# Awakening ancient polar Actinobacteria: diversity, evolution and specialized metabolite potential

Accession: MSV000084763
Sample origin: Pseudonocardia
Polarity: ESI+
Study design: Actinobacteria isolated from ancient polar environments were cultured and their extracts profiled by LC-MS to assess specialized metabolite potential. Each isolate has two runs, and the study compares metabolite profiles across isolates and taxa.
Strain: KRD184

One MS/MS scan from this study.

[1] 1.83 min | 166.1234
52.051|439
57.009|462
61.040|414
71.016|506
77.941|446
83.980|420
92.890|455
105.899|429
115.840|438
121.065|9999 "C8H9O+ loss of C2H7N"
129.987|426
130.067|1088
154.927|413
166.123|1886 "C10H16NO+ (precursor)"
Interpretation: Ion formula C10H16NO+; adduct and structure open.
